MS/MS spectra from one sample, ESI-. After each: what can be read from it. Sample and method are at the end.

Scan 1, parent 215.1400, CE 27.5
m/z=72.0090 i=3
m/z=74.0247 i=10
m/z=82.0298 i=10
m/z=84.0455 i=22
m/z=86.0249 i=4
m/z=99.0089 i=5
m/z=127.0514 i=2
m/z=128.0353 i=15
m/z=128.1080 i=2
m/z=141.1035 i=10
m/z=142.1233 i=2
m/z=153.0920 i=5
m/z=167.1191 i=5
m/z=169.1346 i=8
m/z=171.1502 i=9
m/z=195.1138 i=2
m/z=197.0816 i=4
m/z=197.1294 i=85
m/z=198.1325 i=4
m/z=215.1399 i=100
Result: The ion is C10H19N2O3-. Class: Carboxylic acids and derivatives. Confidence 1.00.
Peak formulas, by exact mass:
  74.0247 C2H4NO2- (loss of C8H15NO)
  82.0298 C4H4NO- (loss of C6H15NO2)
  84.0455 C4H6NO- (loss of C6H13NO2)
  86.0249 C3H4NO2- (loss of C7H15NO)
  99.0089 C4H3O3- (loss of C6H16N2)
  128.0353 C5H6NO3- (loss of C5H13N)
  141.1035 C7H13N2O- (loss of C3H6O2)
  153.0920 C9H13O2- (loss of CH6N2O)
  167.1191 C9H15N2O- (loss of CH4O2)
  169.1346 C9H17N2O- (loss of CH2O2)
  171.1502 C9H19N2O- (loss of CO2)
  197.1294 C10H17N2O2- (loss of H2O)
  215.1399 C10H19N2O3- precursor

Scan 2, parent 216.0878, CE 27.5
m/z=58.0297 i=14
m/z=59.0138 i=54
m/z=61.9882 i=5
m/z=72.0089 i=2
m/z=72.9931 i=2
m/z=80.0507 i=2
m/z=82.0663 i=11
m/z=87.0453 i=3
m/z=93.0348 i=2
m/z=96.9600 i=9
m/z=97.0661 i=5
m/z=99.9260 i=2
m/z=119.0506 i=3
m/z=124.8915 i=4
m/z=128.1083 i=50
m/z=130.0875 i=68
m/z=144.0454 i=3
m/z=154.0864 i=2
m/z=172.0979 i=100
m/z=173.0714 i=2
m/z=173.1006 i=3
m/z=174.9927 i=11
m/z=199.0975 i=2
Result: C9H14NO5-; most likely C9H15NO5 as [M-H]-. No structure assigned. Class: Carboxylic acids and derivatives. Confidence 0.97.
Possible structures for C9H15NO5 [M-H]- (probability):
  2-[(2-carboxyacetyl)amino]-3-methylpentanoic acid, CCC(C)C(NC(=O)CC(=O)O)C(=O)O (in silico): 13%
  2-[(2-carboxyacetyl)amino]-4-methylpentanoic acid, CC(C)CC(NC(=O)CC(=O)O)C(=O)O (in silico): 4%
  not listed: 83%
Peak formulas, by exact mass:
  58.0297 C2H4NO- (loss of C7H10O4)
  59.0138 C2H3O2- (loss of C7H11NO3)
  82.0663 C5H8N- (loss of C4H6O5)
  97.0661 C6H9O- (loss of C3H5NO4)
  128.1083 C7H14NO- (loss of C2O4)
  130.0875 C6H12NO2- (loss of C3H2O3)
  172.0979 C8H14NO3- (loss of CO2)

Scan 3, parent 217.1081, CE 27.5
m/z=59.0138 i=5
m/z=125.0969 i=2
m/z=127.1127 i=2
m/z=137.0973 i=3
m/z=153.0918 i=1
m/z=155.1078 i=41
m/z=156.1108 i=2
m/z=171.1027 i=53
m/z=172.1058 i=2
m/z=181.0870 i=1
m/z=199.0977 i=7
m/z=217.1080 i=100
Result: The ion is C10H17O5-. Confidence 1.00.
Peak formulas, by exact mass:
  59.0138 C2H3O2- (loss of C8H14O3)
  127.1127 C8H15O- (loss of C2H2O4)
  137.0973 C9H13O- (loss of CH4O4)
  155.1078 C9H15O2- (loss of CH2O3)
  171.1027 C9H15O3- (loss of CH2O2)
  199.0977 C10H15O4- (loss of H2O)
  217.1080 C10H17O5- precursor

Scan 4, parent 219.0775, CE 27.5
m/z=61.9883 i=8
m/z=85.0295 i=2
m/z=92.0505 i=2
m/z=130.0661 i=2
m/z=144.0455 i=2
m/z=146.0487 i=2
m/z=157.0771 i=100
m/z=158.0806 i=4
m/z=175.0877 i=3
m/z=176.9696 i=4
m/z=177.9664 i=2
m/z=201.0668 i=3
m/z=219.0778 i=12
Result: C11H11N2O3-; most likely C11H12N2O3 as [M-H]-. No structure assigned. Confidence 0.97.
Possible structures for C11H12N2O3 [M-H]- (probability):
  O=C(O)C1CC2(O)c3ccccc3NC2N1: 30%
  Oxindolylalanine, NC(CC1C(=O)Nc2ccccc21)C(=O)O: 20%
  O=C(O)C1CC2c3ccccc3NOC2N1: 6%
  not listed: 44%
Peak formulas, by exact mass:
  157.0771 C10H9N2- (loss of CH2O3)
  219.0778 C11H11N2O3- precursor

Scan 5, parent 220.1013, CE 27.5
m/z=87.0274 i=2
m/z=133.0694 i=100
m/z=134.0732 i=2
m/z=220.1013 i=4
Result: C9H18NO3S-; most likely C9H19NO3S as [M-H]-. No structure assigned. Class: Carboxylic acids and derivatives. Confidence 1.00.
Peak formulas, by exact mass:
  133.0694 C6H13OS- (loss of C3H5NO2)
  220.1013 C9H18NO3S- precursor

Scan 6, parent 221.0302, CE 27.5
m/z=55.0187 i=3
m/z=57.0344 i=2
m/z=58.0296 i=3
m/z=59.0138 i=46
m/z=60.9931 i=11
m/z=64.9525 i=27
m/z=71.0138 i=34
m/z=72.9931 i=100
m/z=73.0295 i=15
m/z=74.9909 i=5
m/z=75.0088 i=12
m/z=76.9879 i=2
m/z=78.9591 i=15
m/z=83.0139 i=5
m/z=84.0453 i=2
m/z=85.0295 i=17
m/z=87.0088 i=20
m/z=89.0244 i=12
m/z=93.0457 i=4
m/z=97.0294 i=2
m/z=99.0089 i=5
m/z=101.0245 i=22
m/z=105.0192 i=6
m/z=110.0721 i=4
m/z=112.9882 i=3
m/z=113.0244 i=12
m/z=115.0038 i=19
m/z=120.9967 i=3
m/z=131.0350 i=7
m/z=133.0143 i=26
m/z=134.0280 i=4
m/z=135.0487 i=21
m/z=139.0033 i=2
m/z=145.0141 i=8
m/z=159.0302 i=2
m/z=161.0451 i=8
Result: C7H9O8-; most likely C7H10O8 as [M-H]-. No structure assigned. Confidence 0.90.
Peak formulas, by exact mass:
  59.0138 C2H3O2- (loss of C5H6O6)
  60.9931 CHO3- (loss of C6H8O5)
  71.0138 C3H3O2- (loss of C4H6O6)
  72.9931 C2HO3- (loss of C5H8O5)
  73.0295 C3H5O2- (loss of C4H4O6)
  75.0088 C2H3O3- (loss of C5H6O5)
  83.0139 C4H3O2- (loss of C3H6O6)
  85.0295 C4H5O2- (loss of C3H4O6)
  87.0088 C3H3O3- (loss of C4H6O5)
  89.0244 C3H5O3- (loss of C4H4O5)
  99.0089 C4H3O3- (loss of C3H6O5)
  101.0245 C4H5O3- (loss of C3H4O5)
  105.0192 C3H5O4- (loss of C4H4O4)
  113.0244 C5H5O3- (loss of C2H4O5)
  115.0038 C4H3O4- (loss of C3H6O4)
  131.0350 C5H7O4- (loss of C2H2O4)
  133.0143 C4H5O5- (loss of C3H4O3)
  145.0141 C5H5O5- (loss of C2H4O3)

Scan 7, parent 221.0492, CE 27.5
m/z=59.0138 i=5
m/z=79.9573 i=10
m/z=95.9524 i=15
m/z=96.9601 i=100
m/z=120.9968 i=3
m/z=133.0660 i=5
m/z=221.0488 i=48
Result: C8H13O5S-; most likely C8H14O5S as [M-H]-. No structure assigned. Confidence 0.90.
Possible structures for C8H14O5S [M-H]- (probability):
  1-acetylcyclohexane-1-sulfonoperoxoic acid, CC(=O)C1(S(=O)(=O)OO)CCCCC1: 9%
  butoxysulfonyl 2-methylprop-2-enoate, C=C(C)C(=O)OS(=O)(=O)OCCCC: 6%
  CC(OS(=O)(=O)O)C1CCC(=O)CC1 (in silico): 4%
  not listed: 81%
Peak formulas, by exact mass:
  59.0138 C2H3O2- (loss of C6H10O3S)
  96.9601 HO4S- (loss of C8H12O)
  221.0488 C8H13O5S- precursor

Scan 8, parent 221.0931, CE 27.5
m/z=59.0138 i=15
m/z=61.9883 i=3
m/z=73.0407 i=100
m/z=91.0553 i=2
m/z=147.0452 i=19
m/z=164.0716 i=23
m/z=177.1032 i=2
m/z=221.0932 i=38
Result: The ion is C11H13N2O3-. Class: Carboxylic acids and derivatives. Confidence 1.00.
Peak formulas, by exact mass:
  59.0138 C2H3O2- (loss of C9H10N2O)
  73.0407 C2H5N2O- (loss of C9H8O2)
  147.0452 C9H7O2- (loss of C2H6N2O)
  164.0716 C9H10NO2- (loss of C2H3NO)
  221.0932 C11H13N2O3- precursor

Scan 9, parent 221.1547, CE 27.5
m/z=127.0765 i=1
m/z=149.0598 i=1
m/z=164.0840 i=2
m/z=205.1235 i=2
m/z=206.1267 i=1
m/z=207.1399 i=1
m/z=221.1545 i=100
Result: The ion is C14H21O2-. Class: Benzene and substituted derivatives. Confidence 1.00.
Peak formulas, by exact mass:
  127.0765 C7H11O2- (loss of C7H10)
  164.0840 C10H12O2-•
  205.1235 C13H17O2- (loss of CH4)
  207.1399 C13H19O2- (loss of CH2)
  221.1545 C14H21O2- precursor

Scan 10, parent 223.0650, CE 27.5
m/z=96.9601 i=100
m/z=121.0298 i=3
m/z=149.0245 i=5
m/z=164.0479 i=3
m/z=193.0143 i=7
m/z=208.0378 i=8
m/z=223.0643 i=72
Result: C8H15O5S-; most likely C8H16O5S as [M-H]-. No structure assigned. Confidence 0.98.
Peak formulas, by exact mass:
  96.9601 HO4S- (loss of C8H14O)
  223.0643 C8H15O5S- precursor

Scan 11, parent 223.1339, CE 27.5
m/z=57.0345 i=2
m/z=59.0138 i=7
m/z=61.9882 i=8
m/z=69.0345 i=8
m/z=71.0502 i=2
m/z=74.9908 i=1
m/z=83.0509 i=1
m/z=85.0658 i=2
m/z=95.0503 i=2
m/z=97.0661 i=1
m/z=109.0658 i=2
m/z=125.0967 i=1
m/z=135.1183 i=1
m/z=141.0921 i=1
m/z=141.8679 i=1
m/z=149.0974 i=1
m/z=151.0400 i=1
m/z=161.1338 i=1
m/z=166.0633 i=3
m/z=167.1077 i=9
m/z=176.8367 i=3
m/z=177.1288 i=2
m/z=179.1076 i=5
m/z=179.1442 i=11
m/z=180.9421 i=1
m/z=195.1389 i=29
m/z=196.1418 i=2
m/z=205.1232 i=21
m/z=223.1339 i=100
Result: The ion is C13H19O3-. Class: Fatty Acyls. Confidence 1.00.
Peak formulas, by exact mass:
  57.0345 C3H5O- (loss of C10H14O2)
  59.0138 C2H3O2- (loss of C11H16O)
  69.0345 C4H5O- (loss of C9H14O2)
  71.0502 C4H7O- (loss of C9H12O2)
  85.0658 C5H9O- (loss of C8H10O2)
  95.0503 C6H7O- (loss of C7H12O2)
  97.0661 C6H9O- (loss of C7H10O2)
  109.0658 C7H9O- (loss of C6H10O2)
  125.0967 C8H13O- (loss of C5H6O2)
  135.1183 C10H15- (loss of C3H4O3)
  141.0921 C8H13O2- (loss of C5H6O)
  149.0974 C10H13O- (loss of C3H6O2)
  151.0400 C8H7O3- (loss of C5H12)
  161.1338 C12H17- (loss of CH2O3)
  166.0633 C9H10O3-•
  167.1077 C10H15O2- (loss of C3H4O)
  177.1288 C12H17O- (loss of CH2O2)
  179.1076 C11H15O2- (loss of C2H4O)
  179.1442 C12H19O- (loss of CO2)
  195.1389 C12H19O2- (loss of CO)
  205.1232 C13H17O2- (loss of H2O)
  223.1339 C13H19O3- precursor

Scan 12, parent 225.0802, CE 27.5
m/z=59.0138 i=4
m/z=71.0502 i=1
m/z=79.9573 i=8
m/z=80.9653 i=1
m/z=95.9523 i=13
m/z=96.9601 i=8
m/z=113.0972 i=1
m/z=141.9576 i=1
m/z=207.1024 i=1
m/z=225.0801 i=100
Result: C8H17O5S-; most likely C8H18O5S as [M-H]-. No structure assigned. Class: Organic sulfuric acids and derivatives. Confidence 0.96.
Possible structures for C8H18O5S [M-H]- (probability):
  4-butoxybutyl hydrogen sulfate, CCCCOCCCCOS(=O)(=O)O: 11%
  CC(C)C(O)C(C)(C)COS(=O)(=O)O (in silico): 9%
  not listed: 80%
Peak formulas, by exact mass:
  59.0138 C2H3O2- (loss of C6H14O3S)
  71.0502 C4H7O- (loss of C4H10O4S)
  80.9653 HO3S- (loss of C8H16O2)
  96.9601 HO4S- (loss of C8H16O)
  113.0972 C7H13O- (loss of CH4O4S)
  225.0801 C8H17O5S- precursor

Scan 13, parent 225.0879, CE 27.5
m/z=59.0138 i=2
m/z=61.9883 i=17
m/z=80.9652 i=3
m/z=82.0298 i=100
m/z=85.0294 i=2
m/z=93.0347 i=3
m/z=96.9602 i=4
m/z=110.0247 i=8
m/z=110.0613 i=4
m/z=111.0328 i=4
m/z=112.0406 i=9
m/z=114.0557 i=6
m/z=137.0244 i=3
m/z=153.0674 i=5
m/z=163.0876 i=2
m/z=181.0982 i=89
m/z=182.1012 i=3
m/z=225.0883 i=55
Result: The ion is C10H13N2O4-. Class: Carboxylic acids and derivatives. Confidence 1.00.
Peak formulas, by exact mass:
  82.0298 C4H4NO- (loss of C6H9NO3)
  110.0247 C5H4NO2- (loss of C5H9NO2)
  112.0406 C5H6NO2- (loss of C5H7NO2)
  114.0557 C5H8NO2- (loss of C5H5NO2)
  153.0674 C7H9N2O2- (loss of C3H4O2)
  181.0982 C9H13N2O2- (loss of CO2)
  225.0883 C10H13N2O4- precursor

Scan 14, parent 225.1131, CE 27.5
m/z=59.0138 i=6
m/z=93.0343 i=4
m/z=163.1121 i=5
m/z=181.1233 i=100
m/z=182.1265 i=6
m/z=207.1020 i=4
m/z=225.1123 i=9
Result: C12H17O4-; most likely C12H18O4 as [M-H]-. No structure assigned. Confidence 0.98.
Peak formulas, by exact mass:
  59.0138 C2H3O2- (loss of C10H14O2)
  181.1233 C11H17O2- (loss of CO2)
  225.1123 C12H17O4- precursor

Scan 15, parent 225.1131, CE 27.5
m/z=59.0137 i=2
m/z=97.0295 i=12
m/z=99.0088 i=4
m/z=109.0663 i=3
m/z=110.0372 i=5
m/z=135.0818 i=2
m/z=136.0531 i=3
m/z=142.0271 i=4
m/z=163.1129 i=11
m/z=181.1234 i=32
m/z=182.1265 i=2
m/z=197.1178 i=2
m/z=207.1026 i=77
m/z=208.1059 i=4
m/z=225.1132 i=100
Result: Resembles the [M-H]- spectrum of 5-(4-methyl-5-oxo-2H-furan-3-yl)pentanoic acid (CC1=C(CCCCC(=O)O)COC1=O, m/z 197.0819); the precursor differs by +C2H4. Likely C12H18O4, observed as [M-H]-. The scaffold is a hypothesis. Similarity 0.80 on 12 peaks.
Peak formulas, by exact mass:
  59.0137 C2H3O2- (loss of C10H14O2)
  97.0295 C5H5O2- (loss of C7H12O2)
  109.0663 C7H9O- (loss of C5H8O3)
  135.0818 C9H11O- (loss of C3H6O3)
  163.1129 C11H15O- (loss of CH2O3)
  181.1234 C11H17O2- (loss of CO2)
  207.1026 C12H15O3- (loss of H2O)
  225.1132 C12H17O4- precursor

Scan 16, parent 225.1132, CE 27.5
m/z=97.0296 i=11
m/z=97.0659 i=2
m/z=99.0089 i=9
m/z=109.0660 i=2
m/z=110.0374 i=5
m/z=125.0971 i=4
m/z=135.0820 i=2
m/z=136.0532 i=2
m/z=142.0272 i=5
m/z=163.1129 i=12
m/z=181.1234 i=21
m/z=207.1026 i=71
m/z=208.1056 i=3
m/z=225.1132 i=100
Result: Level 3: related to the [M-H]- ion of 5-(4-methyl-5-oxo-2H-furan-3-yl)pentanoic acid, CC1=C(CCCCC(=O)O)COC1=O, with +C2H4 (+28.0313 Da). That gives C12H18O4 ([M-H]-). Treat the relationship as a lead only.
Peak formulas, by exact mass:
  97.0296 C5H5O2- (loss of C7H12O2)
  97.0659 C6H9O- (loss of C6H8O3)
  109.0660 C7H9O- (loss of C5H8O3)
  125.0971 C8H13O- (loss of C4H4O3)
  135.0820 C9H11O- (loss of C3H6O3)
  163.1129 C11H15O- (loss of CH2O3)
  181.1234 C11H17O2- (loss of CO2)
  207.1026 C12H15O3- (loss of H2O)
  225.1132 C12H17O4- precursor

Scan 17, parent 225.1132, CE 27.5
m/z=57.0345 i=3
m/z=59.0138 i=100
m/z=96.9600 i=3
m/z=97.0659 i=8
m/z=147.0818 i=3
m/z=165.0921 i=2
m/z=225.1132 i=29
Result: C12H17O4-; most likely C12H18O4 as [M-H]-. No structure assigned. Confidence 0.99.
Possible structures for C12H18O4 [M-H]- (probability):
  12-hydroxyjasmonic acid, O=C(O)CC1CCC(=O)C1CC=CCCO: 42%
  4'-hydroxyjasmonic acid, CC(O)C=CCC1C(=O)CCC1CC(=O)O: 6%
  not listed: 52%
Peak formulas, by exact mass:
  59.0138 C2H3O2- (loss of C10H14O2)
  97.0659 C6H9O- (loss of C6H8O3)
  225.1132 C12H17O4- precursor

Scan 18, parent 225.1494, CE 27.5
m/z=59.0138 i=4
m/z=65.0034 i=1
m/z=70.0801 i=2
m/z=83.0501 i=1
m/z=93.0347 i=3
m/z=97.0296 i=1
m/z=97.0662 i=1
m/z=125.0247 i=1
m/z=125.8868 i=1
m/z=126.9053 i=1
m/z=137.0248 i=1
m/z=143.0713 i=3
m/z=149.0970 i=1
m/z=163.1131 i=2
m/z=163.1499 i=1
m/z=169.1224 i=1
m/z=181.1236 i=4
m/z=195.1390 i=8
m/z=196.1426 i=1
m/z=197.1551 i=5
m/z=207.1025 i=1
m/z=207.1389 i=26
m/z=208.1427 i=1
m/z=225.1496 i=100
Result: C13H21O3-; most likely C13H22O3 as [M-H]-. No structure assigned. Class: Fatty Acyls. Confidence 0.95.
Peak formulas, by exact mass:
  59.0138 C2H3O2- (loss of C11H18O)
  83.0501 C5H7O- (loss of C8H14O2)
  93.0347 C6H5O- (loss of C7H16O2)
  97.0662 C6H9O- (loss of C7H12O2)
  143.0713 C7H11O3- (loss of C6H10)
  149.0970 C10H13O- (loss of C3H8O2)
  163.1131 C11H15O- (loss of C2H6O2)
  163.1499 C12H19- (loss of CH2O3)
  181.1236 C11H17O2- (loss of C2H4O)
  195.1390 C12H19O2- (loss of CH2O)
  197.1551 C12H21O2- (loss of CO)
  207.1389 C13H19O2- (loss of H2O)
  225.1496 C13H21O3- precursor

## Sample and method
Species named by the depositors: Lycium chinense
Instrument: Q Exactive
Title: Reference metabolome of Lycium chinense, several tissues, redundant spectra removed
